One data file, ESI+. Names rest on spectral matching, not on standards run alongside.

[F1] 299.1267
105.0699 ... 5% C8H9+ (C10H10O4 lost); 107.0491 ... 82% C7H7O+ (piece *Cc1cccc(O)c1); 133.0647 ... 100% C9H9O+ (C9H10O3 lost); 145.0643 ... 10% C10H9O+ (C8H10O3 lost); 149.0598 ... 6% C9H9O2+ (C9H10O2 lost); 203.1430 ... 8%; 245.0960 ... 6% C18H13O+ (3 H2O lost); 245.1533 ... 8%; 263.1065 ... 21% C18H15O2+ (2 H2O lost); 263.1644 ... 5%; 275.0576 ... 4%; 281.1166 ... 15% C18H17O3+ (H2O lost)
-> [M+H]+ of Enterolactone (C18H18O4); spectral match. c1ccc(CC2C(=O)OCC2Cc2cccc(O)c2)cc1O. (Lignans, neolignans and related compounds > Furanoid lignans). Observed at 216 s.

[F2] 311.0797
92.0494 ... 17% C6H6N+; 108.0443 ... 32% C6H6NO+; 154.0611 ... 4% C6H8N3O2+ (C6H7NO2S lost); 155.0687 ... 5%; 156.0113 ... 60% C6H6NO2S+ (C6H9N3O2 lost); 156.0768 ... 67% C6H10N3O2+ (C6H5NO2S lost); 218.0230 ... 10% C6H8N3O4S+ (C6H7N lost); 230.0795 ... 3%; 245.1030 ... 18% C12H13N4O2+ (H2O2S lost); 311.0800 ... 100% precursor
-> Neutral formula C12H14N4O4S ([M+H]+); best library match Sulfadimethoxine, SMILES N(c1cc(OC)nc(OC)n1)S(=O)(=O)c1ccc(N)cc1. The isomer Sulfadoxine (COc1ncnc(NS(=O)(=O)c2ccc(N)cc2)c1OC) fits about as well. (Benzenoids / Benzene and substituted derivatives). Observed at 217 s.

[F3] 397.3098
67.0545 ... 16% C5H7+; 81.0699 ... 23% C6H9+; 83.0856 ... 10% C6H11+; 95.0855 ... 26% C7H11+; 105.0698 ... 14% C8H9+; 107.0853 ... 21% C8H11+; 109.1012 ... 53% C8H13+; 119.0856 ... 17% C9H11+; 121.1012 ... 19% C9H13+; 123.1167 ... 11% C9H15+; 131.0856 ... 16% C10H11+; 133.1010 ... 15% C10H13+; 145.1011 ... 19% C11H13+; 147.1168 ... 15% C11H15+; 157.1013 ... 13% C12H13+; 159.1173 ... 22% C12H15+; 161.1326 ... 11% C12H17+; 169.1016 ... 10% C13H13+; 171.1166 ... 13% C13H15+; 173.1325 ... 11% C13H17+; 183.1163 ... 11% C14H15+; 187.1481 ... 17% C14H19+; 211.1480 ... 13% C16H19+ (C11H22O2 lost); 253.1951 ... 14% C19H25+ (C8H16O2 lost); 271.2057 ... 15% C19H27O+ (C8H14O lost); 341.2480 ... 11% C23H33O2+ (C4H8 lost); 379.3005 ... 56% C27H39O+ (H2O lost); 397.3102 ... 100% precursor
-> Composition C27H41O2+; not identified further. Likely class: Steroids and steroid derivatives. Confidence 1.00. Observed at 219 s.

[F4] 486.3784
81.0699 ... 20% C6H9+; 95.0855 ... 19% C7H11+; 105.0697 ... 5% C8H9+; 107.0856 ... 15% C8H11+; 109.1011 ... 34% C8H13+; 121.1010 ... 11% C9H13+; 125.0961 ... 10% C8H13O+; 133.1013 ... 10% C10H13+; 135.1164 ... 5% C10H15+; 140.0686 ... 6%; 141.0909 ... 11% C8H13O2+; 145.1010 ... 20% C11H13+; 147.1166 ... 17% C11H15+; 157.1016 ... 10% C12H13+; 159.1163 ... 16% C12H15+; 171.1160 ... 7% C13H15+; 173.1327 ... 9% C13H17+; 199.1489 ... 5% C15H19+; 253.1953 ... 15% C19H25+; 269.1896 ... 10%; 271.2047 ... 25%; 297.2209 ... 10%; 361.1874 ... 9%; 379.2996 ... 35%; 397.3106 ... 99% C27H41O2+ (H11NO4 lost); 415.3210 ... 100% C27H43O3+ (H9NO3 lost); 416.3252 ... 13%; 433.3337 ... 11%
-> C27H52NO6+; most likely C27H48O6 as [M+NH4]+. No structure assigned. Likely class: Steroids and steroid derivatives. Confidence 0.96. Observed at 220 s.

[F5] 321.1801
55.0547 ... 9% C4H7+; 83.0856 ... 23% C6H11+; 108.0807 ... 51% C7H10N+; 126.0913 ... 49% C7H12NO+ (C10H13NO3 lost); 136.0756 ... 17% C8H10NO+ (C9H15NO3 lost); 150.0913 ... 69% C9H12NO+ (C8H13NO3 lost); 168.1019 ... 100% C9H14NO2+ (C8H11NO2 lost); 169.1051 ... 4%; 178.0862 ... 51% C10H12NO2+ (C7H13NO2 lost); 196.0967 ... 25% C10H14NO3+ (C7H11NO lost); 233.1651 ... 6% C14H21N2O+ (C3H4O3 lost); 261.1592 ... 5% C15H21N2O2+ (C2H4O2 lost); 275.1750 ... 30% C16H23N2O2+ (CH2O2 lost); 293.1852 ... 9% C16H25N2O3+ (CO lost); 303.1694 ... 27% C17H23N2O3+ (H2O lost); 321.1805 ... 11% precursor
-> C17H25N2O4+; most likely C17H24N2O4 as [M+H]+. No structure assigned. Confidence 0.92. Observed at 221 s.

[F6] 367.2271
81.0701 ... 15% C6H9+; 85.0646 ... 8% C5H9O+; 93.0694 ... 6% C7H9+; 95.0855 ... 27% C7H11+; 123.0802 ... 19% C8H11O+; 141.0903 ... 8% C8H13O2+; 145.1004 ... 6% C11H13+; 157.1002 ... 6%; 173.0951 ... 6% C12H13O+ (C12H18O2 lost); 181.1005 ... 7% C14H13+ (C10H18O3 lost); 183.1156 ... 9%; 207.1157 ... 8% C16H15+ (C8H16O3 lost); 209.1324 ... 32% C16H17+ (C8H14O3 lost); 221.1326 ... 100% C17H17+ (C7H14O3 lost); 222.1348 ... 8%; 223.1468 ... 8%; 233.1317 ... 12% C18H17+ (C6H14O3 lost); 235.1481 ... 24% C18H19+ (C6H12O3 lost); 239.1430 ... 64% C17H19O+ (C7H12O2 lost); 247.1467 ... 6%; 248.1543 ... 9%; 249.1636 ... 24% C19H21+ (C5H10O3 lost); 266.1646 ... 6%; 287.1759 ... 6%; 313.1935 ... 29% C24H25+ (3 H2O lost); 331.2054 ... 36% C24H27O+ (2 H2O lost); 349.2167 ... 75% C24H29O2+ (H2O lost); 350.2197 ... 9%
-> Best ion formula, uncertain: C24H31O3+. Confidence 0.78. Observed at 223 s.

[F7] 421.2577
81.0700 ... 16% C6H9+; 93.0700 ... 34% C7H9+; 95.0856 ... 34% C7H11+; 105.0698 ... 9% C8H9+; 107.0855 ... 22% C8H11+; 109.0649 ... 15% C7H9O+; 119.0854 ... 39% C9H11+; 121.1010 ... 15% C9H13+; 123.0802 ... 9% C8H11O+; 131.0854 ... 17% C10H11+; 133.1012 ... 19% C10H13+; 145.1012 ... 15% C11H13+; 147.1164 ... 16% C11H15+; 157.1009 ... 18% C12H13+; 159.1169 ... 17% C12H15+; 171.1165 ... 17% C13H15+; 185.1315 ... 9% C14H17+; 191.1062 ... 17% C12H15O2+; 209.1329 ... 14% C16H17+; 303.2104 ... 16% C23H27+ (CH10O6 lost); 321.2198 ... 29% C23H29O+ (CH8O5 lost); 339.2309 ... 27% C23H31O2+ (CH6O4 lost); 349.2168 ... 75% C24H29O2+ (H8O4 lost); 367.2261 ... 100% C24H31O3+ (3 H2O lost); 385.2376 ... 93% C24H33O4+ (2 H2O lost); 386.2397 ... 9%; 403.2481 ... 91% C24H35O5+ (H2O lost); 421.2609 ... 64% precursor
-> Composition C24H37O6+; not identified further. Likely class: Steroids and steroid derivatives. Confidence 1.00. Observed at 224 s.

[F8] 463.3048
69.0701 ... 27% C5H9+; 81.0700 ... 61% C6H9+; 93.0698 ... 31% C7H9+; 95.0855 ... 41% C7H11+; 99.0805 ... 36% C6H11O+; 105.0698 ... 13% C8H9+; 107.0855 ... 48% C8H11+; 109.1013 ... 66% C8H13+; 119.0855 ... 26% C9H11+; 121.1011 ... 25% C9H13+; 123.0800 ... 21% C8H11O+; 133.1010 ... 30% C10H13+; 135.1165 ... 26% C10H15+; 145.1012 ... 34% C11H13+; 147.1165 ... 25% C11H15+; 157.1016 ... 20% C12H13+; 159.1169 ... 28% C12H15+; 171.1167 ... 20% C13H15+; 173.0968 ... 19% C12H13O+; 173.1326 ... 13% C13H17+; 183.1173 ... 24% C14H15+; 185.1325 ... 13% C14H17+; 391.2631 ... 29% C27H35O2+ (H8O4 lost); 409.2730 ... 54% C27H37O3+ (3 H2O lost); 427.2827 ... 100% C27H39O4+ (2 H2O lost); 445.2953 ... 90% C27H41O5+ (H2O lost); 446.3296 ... 22%; 463.3106 ... 23% precursor
-> Composition C27H43O6+; not identified further. Confidence 1.00. Observed at 224 s.

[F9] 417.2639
81.0702 ... 43% C6H9+; 93.0699 ... 33% C7H9+; 95.0856 ... 36% C7H11+; 105.0699 ... 36% C8H9+; 107.0855 ... 51% C8H11+; 109.1012 ... 32% C8H13+; 119.0852 ... 50% C9H11+; 121.1010 ... 39% C9H13+; 133.1014 ... 45% C10H13+; 135.1167 ... 30% C10H15+; 145.1014 ... 75% C11H13+; 147.1173 ... 43% C11H15+; 157.1009 ... 48% C12H13+; 159.1171 ... 42% C12H15+; 161.0963 ... 30% C11H13O+; 163.1120 ... 71% C11H15O+; 171.1171 ... 29% C13H15+; 173.0959 ... 25% C12H13O+; 173.1324 ... 30% C13H17+; 175.1114 ... 39% C12H15O+; 195.1169 ... 30% C15H15+; 197.1326 ... 34% C15H17+; 295.1430 ... 52%; 319.2252 ... 46% C20H31O3+ (C5H6O2 lost); 353.2464 ... 29% C24H33O2+ (CH2O2 + H2O lost); 363.2318 ... 60% C25H31O2+ (3 H2O lost); 381.2419 ... 100% C25H33O3+ (2 H2O lost); 399.2527 ... 87% C25H35O4+ (H2O lost)
-> Composition C25H37O5+; not identified further. Confidence 0.98. Observed at 224 s.
Structure candidates for C25H36O5 [M+H]+, most likely first: CC(CCC(=O)O)C1CCC2C3C(=O)CC4(C)CC(=O)CCC4(C)C3CC(=O)C12C: 0.09; CC(CCC(=O)O)C1CCC2C3C(=C=O)CC4CC(O)CCC4(C)C3CC(=O)C12C: 0.04; CC(CCC(=O)O)C1CCC2(C)C3C(=O)CC4CC(=O)CCC4(C)C3CC(=O)C12C: 0.03; other: 0.84

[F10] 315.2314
55.0548 ... 11% C4H7+; 81.0700 ... 31% C6H9+; 93.0700 ... 24% C7H9+; 95.0854 ... 28% C7H11+; 105.0700 ... 24% C8H9+; 107.0854 ... 31% C8H11+; 109.1016 ... 11% C8H13+; 119.0853 ... 24% C9H11+ (C12H20O2 lost); 121.1012 ... 12% C9H13+ (C12H18O2 lost); 131.0853 ... 14% C10H11+ (C11H20O2 lost); 133.1013 ... 26% C10H13+ (C11H18O2 lost); 145.1006 ... 14% C11H13+ (C10H18O2 lost); 147.0806 ... 13% C10H11O+ (C11H20O lost); 147.1169 ... 30% C11H15+ (C10H16O2 lost); 149.0592 ... 44% C9H9O2+ (C12H22 lost); 157.1010 ... 13% C12H13+ (C9H18O2 lost); 159.1168 ... 14% C12H15+ (C9H16O2 lost); 173.1322 ... 23% C13H17+ (C8H14O2 lost); 175.1111 ... 14% C12H15O+ (C9H16O lost); 185.1319 ... 13% C14H17+ (C7H14O2 lost); 195.1177 ... 12%; 223.1178 ... 12%; 251.1803 ... 12% C19H23+ (C2H8O2 lost); 255.2103 ... 21% C19H27+ (C2H4O2 lost); 269.1892 ... 28% C19H25O+ (C2H6O lost); 297.1871 ... 14%; 297.2198 ... 28% C21H29O+ (H2O lost); 315.2316 ... 100% precursor
-> Composition C21H31O2+; not identified further. Confidence 1.00. Observed at 225 s.

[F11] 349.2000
81.0700 ... 17% C6H9+; 83.0489 ... 12% C5H7O+; 83.0854 ... 14% C6H11+; 93.0699 ... 15% C7H9+; 95.0856 ... 28% C7H11+; 105.0698 ... 16% C8H9+; 107.0854 ... 23% C8H11+; 109.1010 ... 22% C8H13+; 121.0648 ... 20% C8H9O+; 121.1009 ... 21% C9H13+; 133.1010 ... 21% C10H13+; 145.1014 ... 17% C11H13+; 147.1168 ... 18% C11H15+; 151.1121 ... 27% C10H15O+ (C10H14O4 lost); 159.1171 ... 23% C12H15+ (C8H14O5 lost); 161.0959 ... 25% C11H13O+ (C9H16O4 lost); 207.1168 ... 16%; 225.1638 ... 23% C17H21+ (C3H8O5 lost); 239.1796 ... 20% C18H23+ (C2H6O5 lost); 243.1749 ... 44% C17H23O+ (C3H6O4 lost); 257.1891 ... 20% C18H25O+ (C2H4O4 lost); 267.1740 ... 24% C19H23O+ (CH6O4 lost); 285.1839 ... 65% C19H25O2+ (CH2O2 + H2O lost); 289.1783 ... 29% C18H25O3+ (C2H4O2 lost); 303.1945 ... 29% C19H27O3+ (CH2O2 lost); 331.1901 ... 100% C20H27O4+ (H2O lost); 331.2262 ... 20%; 349.2010 ... 61% precursor
-> Composition C20H29O5+; not identified further. Confidence 1.00. Observed at 231 s.

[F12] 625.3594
83.0855 ... 5% C6H11+; 126.0914 ... 4% C7H12NO+; 180.1019 ... 5% C10H14NO2+; 231.1130 ... 5% C13H15N2O2+; 285.1593 ... 7% C17H21N2O2+; 289.1536 ... 5% C16H21N2O3+; 301.1539 ... 32% C17H21N2O3+; 329.1490 ... 9% C18H21N2O4+; 343.1653 ... 29% C19H23N2O4+; 344.1730 ... 85% C19H24N2O4+•; 345.1765 ... 8%; 408.2275 ... 4% C24H30N3O3+; 468.2492 ... 100% C26H34N3O5+ (C8H15NO2 lost); 469.2532 ... 16%; 593.3334 ... 75% C33H45N4O6+ (CH4O lost); 594.3364 ... 14%
-> C34H49N4O7+; most likely C34H48N4O7 as [M+H]+. No structure assigned. Likely class: Tetrapyrroles and derivatives. Confidence 0.98. Observed at 232 s.

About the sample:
Organism or sample type: Rattus norvegicus
MS platform: maXis
Method: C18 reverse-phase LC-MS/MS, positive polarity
Material: feces
Dataset: MJ2.1 Metaboloties - C18-LC-MS/MS - Positive polarity
